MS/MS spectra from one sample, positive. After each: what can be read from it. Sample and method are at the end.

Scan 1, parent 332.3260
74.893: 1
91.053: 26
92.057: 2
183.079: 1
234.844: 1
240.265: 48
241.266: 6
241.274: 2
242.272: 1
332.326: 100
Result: Benzyl-dimethyl-tetradecylammonium, CCCCCCCCCCCCCC[N+](C)(C)Cc1ccccc1 or a close isomer (C23H42N, [M]+). Class: Benzene and substituted derivatives. Elutes at 404 s. Energy setting: 15.
Peak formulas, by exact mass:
m/z 332.326 C23H42N+ precursor
m/z 240.265 C16H34N+
m/z 91.053 C7H7+
Candidates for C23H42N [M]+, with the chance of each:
Benzyl-dimethyl-tetradecylammonium, CCCCCCCCCCCCCC[N+](C)(C)Cc1ccccc1 0.97
other 0.03

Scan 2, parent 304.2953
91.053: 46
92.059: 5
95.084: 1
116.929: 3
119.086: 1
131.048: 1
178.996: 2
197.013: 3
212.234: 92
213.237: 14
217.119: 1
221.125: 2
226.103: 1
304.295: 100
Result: Benzododecinium, CCCCCCCCCCCC[N+](C)(C)Cc1ccccc1 or a close isomer (C21H38N, [M]+). Class: Benzene and substituted derivatives. Elutes at 273 s. Energy setting: 15.
Peak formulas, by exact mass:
m/z 212.234 C14H30N+
m/z 91.053 C7H7+
Candidates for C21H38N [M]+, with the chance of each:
Benzododecinium, CCCCCCCCCCCC[N+](C)(C)Cc1ccccc1 0.48
other 0.52

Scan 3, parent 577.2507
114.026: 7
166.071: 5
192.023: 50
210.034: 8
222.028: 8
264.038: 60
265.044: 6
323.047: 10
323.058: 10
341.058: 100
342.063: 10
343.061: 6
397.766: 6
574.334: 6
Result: Formula only (level 4): C33H34F2N2O5, [M+H]+. Elutes at 91 s. Energy setting: 15.
Peak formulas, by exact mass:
m/z 343.061 C21H11O5+
m/z 166.071 C5H12NO5+

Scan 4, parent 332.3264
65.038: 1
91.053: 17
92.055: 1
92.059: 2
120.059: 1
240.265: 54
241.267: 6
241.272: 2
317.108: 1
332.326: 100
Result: Benzyl-dimethyl-tetradecylammonium, CCCCCCCCCCCCCC[N+](C)(C)Cc1ccccc1 or a close isomer (C23H42N, [M]+). Class: Benzene and substituted derivatives. Elutes at 375 s. Energy setting: 15.
Peak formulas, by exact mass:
m/z 332.326 C23H42N+ precursor
m/z 240.265 C16H34N+
m/z 91.053 C7H7+
Candidates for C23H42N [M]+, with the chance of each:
Benzyl-dimethyl-tetradecylammonium, CCCCCCCCCCCCCC[N+](C)(C)Cc1ccccc1 0.97
other 0.03

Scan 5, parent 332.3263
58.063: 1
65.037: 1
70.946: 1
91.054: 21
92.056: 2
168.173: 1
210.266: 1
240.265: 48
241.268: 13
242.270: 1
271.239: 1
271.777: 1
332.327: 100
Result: Benzyl-dimethyl-tetradecylammonium, CCCCCCCCCCCCCC[N+](C)(C)Cc1ccccc1 or a close isomer (C23H42N, [M]+). Class: Benzene and substituted derivatives. Elutes at 579 s. Energy setting: 15.
Peak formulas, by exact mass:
m/z 332.327 C23H42N+ precursor
m/z 240.265 C16H34N+
m/z 91.054 C7H7+
Candidates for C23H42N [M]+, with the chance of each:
Benzyl-dimethyl-tetradecylammonium, CCCCCCCCCCCCCC[N+](C)(C)Cc1ccccc1 0.97
other 0.03

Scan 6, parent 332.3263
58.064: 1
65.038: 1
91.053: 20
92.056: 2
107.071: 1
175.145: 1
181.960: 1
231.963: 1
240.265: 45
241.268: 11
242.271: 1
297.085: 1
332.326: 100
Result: Benzyl-dimethyl-tetradecylammonium, CCCCCCCCCCCCCC[N+](C)(C)Cc1ccccc1 or a close isomer (C23H42N, [M]+). Class: Benzene and substituted derivatives. Elutes at 589 s. Energy setting: 15.
Peak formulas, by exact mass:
m/z 332.326 C23H42N+ precursor
m/z 240.265 C16H34N+
m/z 91.053 C7H7+
Candidates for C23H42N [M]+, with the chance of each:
Benzyl-dimethyl-tetradecylammonium, CCCCCCCCCCCCCC[N+](C)(C)Cc1ccccc1 0.97
other 0.03

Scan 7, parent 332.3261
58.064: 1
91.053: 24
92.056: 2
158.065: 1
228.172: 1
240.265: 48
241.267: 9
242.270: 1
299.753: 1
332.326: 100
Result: Benzyl-dimethyl-tetradecylammonium, CCCCCCCCCCCCCC[N+](C)(C)Cc1ccccc1 or a close isomer (C23H42N, [M]+). Class: Benzene and substituted derivatives. Elutes at 548 s. Energy setting: 15.
Peak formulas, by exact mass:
m/z 332.326 C23H42N+ precursor
m/z 240.265 C16H34N+
m/z 91.053 C7H7+
Candidates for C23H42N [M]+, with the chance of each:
Benzyl-dimethyl-tetradecylammonium, CCCCCCCCCCCCCC[N+](C)(C)Cc1ccccc1 0.97
other 0.03

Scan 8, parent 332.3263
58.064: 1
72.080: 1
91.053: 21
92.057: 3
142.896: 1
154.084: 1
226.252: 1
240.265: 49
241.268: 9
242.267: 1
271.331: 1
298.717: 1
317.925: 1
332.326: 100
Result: Benzyl-dimethyl-tetradecylammonium, CCCCCCCCCCCCCC[N+](C)(C)Cc1ccccc1 or a close isomer (C23H42N, [M]+). Class: Benzene and substituted derivatives. Elutes at 487 s. Energy setting: 15.
Peak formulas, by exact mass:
m/z 332.326 C23H42N+ precursor
m/z 240.265 C16H34N+
m/z 91.053 C7H7+
Candidates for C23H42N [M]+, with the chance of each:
Benzyl-dimethyl-tetradecylammonium, CCCCCCCCCCCCCC[N+](C)(C)Cc1ccccc1 0.97
other 0.03

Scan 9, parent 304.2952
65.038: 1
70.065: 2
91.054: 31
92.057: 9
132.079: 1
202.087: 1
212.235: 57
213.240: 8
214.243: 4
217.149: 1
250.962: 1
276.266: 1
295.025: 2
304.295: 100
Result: Benzododecinium, CCCCCCCCCCCC[N+](C)(C)Cc1ccccc1 or a close isomer (C21H38N, [M]+). Class: Benzene and substituted derivatives. Elutes at 334 s. Energy setting: 15.
Peak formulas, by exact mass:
m/z 304.295 C21H38N+ precursor
m/z 212.235 C14H30N+
m/z 91.054 C7H7+
Candidates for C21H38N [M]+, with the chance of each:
Benzododecinium, CCCCCCCCCCCC[N+](C)(C)Cc1ccccc1 0.47
other 0.53

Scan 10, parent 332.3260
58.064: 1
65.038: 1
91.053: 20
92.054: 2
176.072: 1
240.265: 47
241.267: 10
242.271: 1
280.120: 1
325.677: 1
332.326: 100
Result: Benzyl-dimethyl-tetradecylammonium, CCCCCCCCCCCCCC[N+](C)(C)Cc1ccccc1 or a close isomer (C23H42N, [M]+). Class: Benzene and substituted derivatives. Elutes at 559 s. Energy setting: 15.
Peak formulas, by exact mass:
m/z 332.326 C23H42N+ precursor
m/z 240.265 C16H34N+
m/z 91.053 C7H7+
Candidates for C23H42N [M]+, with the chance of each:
Benzyl-dimethyl-tetradecylammonium, CCCCCCCCCCCCCC[N+](C)(C)Cc1ccccc1 0.97
other 0.03

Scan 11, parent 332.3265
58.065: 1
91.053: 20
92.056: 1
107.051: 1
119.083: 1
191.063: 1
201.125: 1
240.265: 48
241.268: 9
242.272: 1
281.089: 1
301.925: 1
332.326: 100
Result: Benzyl-dimethyl-tetradecylammonium, CCCCCCCCCCCCCC[N+](C)(C)Cc1ccccc1 or a close isomer (C23H42N, [M]+). Class: Benzene and substituted derivatives. Elutes at 414 s. Energy setting: 15.
Peak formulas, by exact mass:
m/z 332.326 C23H42N+ precursor
m/z 240.265 C16H34N+
m/z 91.053 C7H7+
Candidates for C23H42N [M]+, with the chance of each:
Benzyl-dimethyl-tetradecylammonium, CCCCCCCCCCCCCC[N+](C)(C)Cc1ccccc1 0.97
other 0.03

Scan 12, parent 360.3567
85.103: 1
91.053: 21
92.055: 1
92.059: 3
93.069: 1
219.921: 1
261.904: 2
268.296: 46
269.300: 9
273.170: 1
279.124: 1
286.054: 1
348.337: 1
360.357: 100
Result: Cetalkonium, CCCCCCCCCCCCCCCC[N+](C)(C)Cc1ccccc1 or a close isomer (C25H46N, [M]+). Class: Benzene and substituted derivatives. Elutes at 334 s. Energy setting: 15.
Peak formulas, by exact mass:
m/z 360.357 C25H46N+ precursor
m/z 268.296 C18H38N+
m/z 91.053 C7H7+
Candidates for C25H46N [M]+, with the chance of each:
Cetalkonium, CCCCCCCCCCCCCCCC[N+](C)(C)Cc1ccccc1 0.48
other 0.52

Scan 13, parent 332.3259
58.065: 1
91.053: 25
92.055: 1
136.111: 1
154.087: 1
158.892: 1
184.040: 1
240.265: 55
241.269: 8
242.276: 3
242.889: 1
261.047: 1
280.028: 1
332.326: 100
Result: Benzyl-dimethyl-tetradecylammonium, CCCCCCCCCCCCCC[N+](C)(C)Cc1ccccc1 or a close isomer (C23H42N, [M]+). Class: Benzene and substituted derivatives. Elutes at 659 s. Energy setting: 15.
Peak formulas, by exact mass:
m/z 332.326 C23H42N+ precursor
m/z 240.265 C16H34N+
m/z 91.053 C7H7+
Candidates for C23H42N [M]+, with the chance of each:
Benzyl-dimethyl-tetradecylammonium, CCCCCCCCCCCCCC[N+](C)(C)Cc1ccccc1 0.97
other 0.03

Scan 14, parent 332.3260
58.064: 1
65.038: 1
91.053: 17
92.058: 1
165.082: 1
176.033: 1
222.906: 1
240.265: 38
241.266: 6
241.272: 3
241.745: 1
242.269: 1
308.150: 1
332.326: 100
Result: Benzyl-dimethyl-tetradecylammonium, CCCCCCCCCCCCCC[N+](C)(C)Cc1ccccc1 or a close isomer (C23H42N, [M]+). Class: Benzene and substituted derivatives. Elutes at 558 s. Energy setting: 15.
Peak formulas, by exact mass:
m/z 240.265 C16H34N+
m/z 91.053 C7H7+
Candidates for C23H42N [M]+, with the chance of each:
Benzyl-dimethyl-tetradecylammonium, CCCCCCCCCCCCCC[N+](C)(C)Cc1ccccc1 0.96
other 0.04

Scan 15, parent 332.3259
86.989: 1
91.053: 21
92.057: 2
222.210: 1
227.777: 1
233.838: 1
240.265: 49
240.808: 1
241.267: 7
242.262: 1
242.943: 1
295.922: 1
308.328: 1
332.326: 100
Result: Benzyl-dimethyl-tetradecylammonium, CCCCCCCCCCCCCC[N+](C)(C)Cc1ccccc1 or a close isomer (C23H42N, [M]+). Class: Benzene and substituted derivatives. Elutes at 568 s. Energy setting: 15.
Peak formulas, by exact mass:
m/z 332.326 C23H42N+ precursor
m/z 240.265 C16H34N+
m/z 91.053 C7H7+
Candidates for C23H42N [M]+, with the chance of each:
Benzyl-dimethyl-tetradecylammonium, CCCCCCCCCCCCCC[N+](C)(C)Cc1ccccc1 0.97
other 0.03

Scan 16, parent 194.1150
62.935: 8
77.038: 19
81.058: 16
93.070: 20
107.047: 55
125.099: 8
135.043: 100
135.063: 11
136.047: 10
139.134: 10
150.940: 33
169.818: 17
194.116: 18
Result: Composition C11H16NO2+; not identified further. Elutes at 484 s. Energy setting: 15.
Peak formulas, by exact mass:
m/z 194.116 C11H16NO2+ precursor
m/z 135.043 C8H7O2+
m/z 107.047 C7H7O+
m/z 93.070 C7H9+
m/z 77.038 C6H5+

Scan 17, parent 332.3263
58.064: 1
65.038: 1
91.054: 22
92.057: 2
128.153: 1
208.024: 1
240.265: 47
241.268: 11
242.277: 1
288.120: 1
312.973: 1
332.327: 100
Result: Benzyl-dimethyl-tetradecylammonium, CCCCCCCCCCCCCC[N+](C)(C)Cc1ccccc1 or a close isomer (C23H42N, [M]+). Class: Benzene and substituted derivatives. Elutes at 588 s. Energy setting: 15.
Peak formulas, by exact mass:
m/z 332.327 C23H42N+ precursor
m/z 240.265 C16H34N+
m/z 91.054 C7H7+
Candidates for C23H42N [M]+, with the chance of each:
Benzyl-dimethyl-tetradecylammonium, CCCCCCCCCCCCCC[N+](C)(C)Cc1ccccc1 0.97
other 0.03

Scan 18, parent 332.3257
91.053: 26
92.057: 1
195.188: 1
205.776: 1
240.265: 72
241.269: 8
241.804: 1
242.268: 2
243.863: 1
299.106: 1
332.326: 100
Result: Benzyl-dimethyl-tetradecylammonium, CCCCCCCCCCCCCC[N+](C)(C)Cc1ccccc1 or a close isomer (C23H42N, [M]+). Class: Benzene and substituted derivatives. Elutes at 700 s. Energy setting: 15.
Peak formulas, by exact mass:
m/z 332.326 C23H42N+ precursor
m/z 240.265 C16H34N+
m/z 91.053 C7H7+
Candidates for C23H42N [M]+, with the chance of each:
Benzyl-dimethyl-tetradecylammonium, CCCCCCCCCCCCCC[N+](C)(C)Cc1ccccc1 0.97
other 0.03

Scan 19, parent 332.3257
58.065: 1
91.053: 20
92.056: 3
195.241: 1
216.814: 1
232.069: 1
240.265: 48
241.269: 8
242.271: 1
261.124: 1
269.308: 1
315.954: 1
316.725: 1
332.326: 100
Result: Benzyl-dimethyl-tetradecylammonium, CCCCCCCCCCCCCC[N+](C)(C)Cc1ccccc1 or a close isomer (C23H42N, [M]+). Class: Benzene and substituted derivatives. Elutes at 517 s. Energy setting: 15.
Peak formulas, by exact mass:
m/z 332.326 C23H42N+ precursor
m/z 240.265 C16H34N+
m/z 91.053 C7H7+
Candidates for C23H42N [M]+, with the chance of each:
Benzyl-dimethyl-tetradecylammonium, CCCCCCCCCCCCCC[N+](C)(C)Cc1ccccc1 0.97
other 0.03

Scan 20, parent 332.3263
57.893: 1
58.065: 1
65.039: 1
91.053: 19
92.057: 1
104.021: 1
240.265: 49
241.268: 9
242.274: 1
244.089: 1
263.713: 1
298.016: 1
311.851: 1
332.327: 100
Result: Benzyl-dimethyl-tetradecylammonium, CCCCCCCCCCCCCC[N+](C)(C)Cc1ccccc1 or a close isomer (C23H42N, [M]+). Class: Benzene and substituted derivatives. Elutes at 466 s. Energy setting: 15.
Peak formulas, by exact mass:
m/z 332.327 C23H42N+ precursor
m/z 240.265 C16H34N+
m/z 91.053 C7H7+
Candidates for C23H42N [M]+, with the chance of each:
Benzyl-dimethyl-tetradecylammonium, CCCCCCCCCCCCCC[N+](C)(C)Cc1ccccc1 0.97
other 0.03

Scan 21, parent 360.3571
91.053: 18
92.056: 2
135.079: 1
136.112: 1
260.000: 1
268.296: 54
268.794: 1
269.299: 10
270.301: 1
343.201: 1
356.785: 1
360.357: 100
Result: Cetalkonium, CCCCCCCCCCCCCCCC[N+](C)(C)Cc1ccccc1 or a close isomer (C25H46N, [M]+). Class: Benzene and substituted derivatives. Elutes at 262 s. Energy setting: 15.
Peak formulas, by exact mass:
m/z 360.357 C25H46N+ precursor
m/z 268.296 C18H38N+
m/z 91.053 C7H7+
Candidates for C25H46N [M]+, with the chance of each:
Cetalkonium, CCCCCCCCCCCCCCCC[N+](C)(C)Cc1ccccc1 0.48
other 0.52

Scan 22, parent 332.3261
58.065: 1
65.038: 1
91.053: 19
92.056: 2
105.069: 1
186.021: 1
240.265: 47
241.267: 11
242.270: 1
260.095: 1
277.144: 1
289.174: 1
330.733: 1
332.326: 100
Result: Benzyl-dimethyl-tetradecylammonium, CCCCCCCCCCCCCC[N+](C)(C)Cc1ccccc1 or a close isomer (C23H42N, [M]+). Class: Benzene and substituted derivatives. Elutes at 651 s. Energy setting: 15.
Peak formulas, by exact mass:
m/z 332.326 C23H42N+ precursor
m/z 240.265 C16H34N+
m/z 91.053 C7H7+
Candidates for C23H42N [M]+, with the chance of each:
Benzyl-dimethyl-tetradecylammonium, CCCCCCCCCCCCCC[N+](C)(C)Cc1ccccc1 0.97
other 0.03

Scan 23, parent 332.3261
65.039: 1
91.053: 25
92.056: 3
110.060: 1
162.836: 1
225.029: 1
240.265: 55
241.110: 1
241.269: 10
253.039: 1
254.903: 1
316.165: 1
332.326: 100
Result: Benzyl-dimethyl-tetradecylammonium, CCCCCCCCCCCCCC[N+](C)(C)Cc1ccccc1 or a close isomer (C23H42N, [M]+). Class: Benzene and substituted derivatives. Elutes at 548 s. Energy setting: 15.
Peak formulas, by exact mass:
m/z 332.326 C23H42N+ precursor
m/z 240.265 C16H34N+
m/z 91.053 C7H7+
Candidates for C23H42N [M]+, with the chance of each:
Benzyl-dimethyl-tetradecylammonium, CCCCCCCCCCCCCC[N+](C)(C)Cc1ccccc1 0.97
other 0.03

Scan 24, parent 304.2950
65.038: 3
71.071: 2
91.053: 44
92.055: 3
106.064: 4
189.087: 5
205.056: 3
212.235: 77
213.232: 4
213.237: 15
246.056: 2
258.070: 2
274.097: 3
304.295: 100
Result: Benzododecinium, CCCCCCCCCCCC[N+](C)(C)Cc1ccccc1 or a close isomer (C21H38N, [M]+). Class: Benzene and substituted derivatives. Elutes at 519 s. Energy setting: 15.
Peak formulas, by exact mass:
m/z 304.295 C21H38N+ precursor
m/z 212.235 C14H30N+
m/z 106.064 C7H8N+
m/z 91.053 C7H7+
Candidates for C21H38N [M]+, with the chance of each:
Benzododecinium, CCCCCCCCCCCC[N+](C)(C)Cc1ccccc1 0.47
other 0.53

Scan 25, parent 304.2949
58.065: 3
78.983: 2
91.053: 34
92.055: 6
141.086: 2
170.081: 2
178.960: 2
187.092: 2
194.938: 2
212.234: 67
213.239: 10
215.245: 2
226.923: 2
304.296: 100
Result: Benzododecinium, CCCCCCCCCCCC[N+](C)(C)Cc1ccccc1 or a close isomer (C21H38N, [M]+). Class: Benzene and substituted derivatives. Elutes at 690 s. Energy setting: 15.
Peak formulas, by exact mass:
m/z 304.296 C21H38N+ precursor
m/z 212.234 C14H30N+
m/z 91.053 C7H7+
m/z 58.065 C3H8N+
Candidates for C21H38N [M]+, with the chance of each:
Benzododecinium, CCCCCCCCCCCC[N+](C)(C)Cc1ccccc1 0.47
other 0.53

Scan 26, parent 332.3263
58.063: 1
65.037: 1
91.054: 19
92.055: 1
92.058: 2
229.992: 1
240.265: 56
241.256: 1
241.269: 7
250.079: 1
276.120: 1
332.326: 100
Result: Benzyl-dimethyl-tetradecylammonium, CCCCCCCCCCCCCC[N+](C)(C)Cc1ccccc1 or a close isomer (C23H42N, [M]+). Class: Benzene and substituted derivatives. Elutes at 498 s. Energy setting: 15.
Peak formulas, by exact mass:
m/z 240.265 C16H34N+
m/z 91.054 C7H7+
Candidates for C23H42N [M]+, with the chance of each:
Benzyl-dimethyl-tetradecylammonium, CCCCCCCCCCCCCC[N+](C)(C)Cc1ccccc1 0.97
other 0.03

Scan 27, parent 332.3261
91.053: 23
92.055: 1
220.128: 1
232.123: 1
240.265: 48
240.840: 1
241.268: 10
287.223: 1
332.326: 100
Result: Benzyl-dimethyl-tetradecylammonium, CCCCCCCCCCCCCC[N+](C)(C)Cc1ccccc1 or a close isomer (C23H42N, [M]+). Class: Benzene and substituted derivatives. Elutes at 537 s. Energy setting: 15.
Peak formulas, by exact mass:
m/z 240.265 C16H34N+
m/z 91.053 C7H7+
Candidates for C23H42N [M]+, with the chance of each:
Benzyl-dimethyl-tetradecylammonium, CCCCCCCCCCCCCC[N+](C)(C)Cc1ccccc1 0.97
other 0.03

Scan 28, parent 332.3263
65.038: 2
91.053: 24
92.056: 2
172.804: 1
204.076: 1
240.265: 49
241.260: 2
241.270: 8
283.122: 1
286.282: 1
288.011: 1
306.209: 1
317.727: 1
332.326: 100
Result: Benzyl-dimethyl-tetradecylammonium, CCCCCCCCCCCCCC[N+](C)(C)Cc1ccccc1 or a close isomer (C23H42N, [M]+). Class: Benzene and substituted derivatives. Elutes at 487 s. Energy setting: 15.
Peak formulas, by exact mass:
m/z 332.326 C23H42N+ precursor
m/z 240.265 C16H34N+
m/z 91.053 C7H7+
Candidates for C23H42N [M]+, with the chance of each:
Benzyl-dimethyl-tetradecylammonium, CCCCCCCCCCCCCC[N+](C)(C)Cc1ccccc1 0.97
other 0.03

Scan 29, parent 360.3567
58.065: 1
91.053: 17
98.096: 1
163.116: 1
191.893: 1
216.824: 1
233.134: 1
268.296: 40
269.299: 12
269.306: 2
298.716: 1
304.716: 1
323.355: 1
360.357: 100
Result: Cetalkonium, CCCCCCCCCCCCCCCC[N+](C)(C)Cc1ccccc1 or a close isomer (C25H46N, [M]+). Class: Benzene and substituted derivatives. Elutes at 282 s. Energy setting: 15.
Peak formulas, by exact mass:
m/z 360.357 C25H46N+ precursor
m/z 268.296 C18H38N+
m/z 91.053 C7H7+
Candidates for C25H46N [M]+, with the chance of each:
Cetalkonium, CCCCCCCCCCCCCCCC[N+](C)(C)Cc1ccccc1 0.48
other 0.52

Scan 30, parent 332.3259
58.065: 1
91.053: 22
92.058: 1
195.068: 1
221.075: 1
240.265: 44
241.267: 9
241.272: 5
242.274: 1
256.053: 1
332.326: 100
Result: Benzyl-dimethyl-tetradecylammonium, CCCCCCCCCCCCCC[N+](C)(C)Cc1ccccc1 or a close isomer (C23H42N, [M]+). Class: Benzene and substituted derivatives. Elutes at 569 s. Energy setting: 15.
Peak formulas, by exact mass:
m/z 332.326 C23H42N+ precursor
m/z 240.265 C16H34N+
m/z 91.053 C7H7+
Candidates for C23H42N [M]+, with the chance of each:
Benzyl-dimethyl-tetradecylammonium, CCCCCCCCCCCCCC[N+](C)(C)Cc1ccccc1 0.97
other 0.03

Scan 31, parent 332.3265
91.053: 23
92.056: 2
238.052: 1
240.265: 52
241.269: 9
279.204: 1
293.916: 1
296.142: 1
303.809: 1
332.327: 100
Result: Benzyl-dimethyl-tetradecylammonium, CCCCCCCCCCCCCC[N+](C)(C)Cc1ccccc1 or a close isomer (C23H42N, [M]+). Class: Benzene and substituted derivatives. Elutes at 477 s. Energy setting: 15.
Peak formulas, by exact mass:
m/z 332.327 C23H42N+ precursor
m/z 240.265 C16H34N+
m/z 91.053 C7H7+
Candidates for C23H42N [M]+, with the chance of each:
Benzyl-dimethyl-tetradecylammonium, CCCCCCCCCCCCCC[N+](C)(C)Cc1ccccc1 0.97
other 0.03

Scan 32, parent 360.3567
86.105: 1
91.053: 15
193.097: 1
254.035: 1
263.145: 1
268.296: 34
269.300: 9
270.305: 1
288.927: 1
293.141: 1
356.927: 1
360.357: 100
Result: Cetalkonium, CCCCCCCCCCCCCCCC[N+](C)(C)Cc1ccccc1 or a close isomer (C25H46N, [M]+). Class: Benzene and substituted derivatives. Elutes at 303 s. Energy setting: 15.
Peak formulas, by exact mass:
m/z 360.357 C25H46N+ precursor
m/z 268.296 C18H38N+
m/z 91.053 C7H7+
Candidates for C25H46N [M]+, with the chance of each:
Cetalkonium, CCCCCCCCCCCCCCCC[N+](C)(C)Cc1ccccc1 0.48
other 0.52

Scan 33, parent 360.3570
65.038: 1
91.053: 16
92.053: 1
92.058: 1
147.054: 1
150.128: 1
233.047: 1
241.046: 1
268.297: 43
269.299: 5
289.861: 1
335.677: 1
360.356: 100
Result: Cetalkonium, CCCCCCCCCCCCCCCC[N+](C)(C)Cc1ccccc1 or a close isomer (C25H46N, [M]+). Class: Benzene and substituted derivatives. Elutes at 313 s. Energy setting: 15.
Peak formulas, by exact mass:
m/z 268.297 C18H38N+
m/z 91.053 C7H7+
Candidates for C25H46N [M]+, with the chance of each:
Cetalkonium, CCCCCCCCCCCCCCCC[N+](C)(C)Cc1ccccc1 0.48
other 0.52

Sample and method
Instrument: Waters SYNAPT G2-S
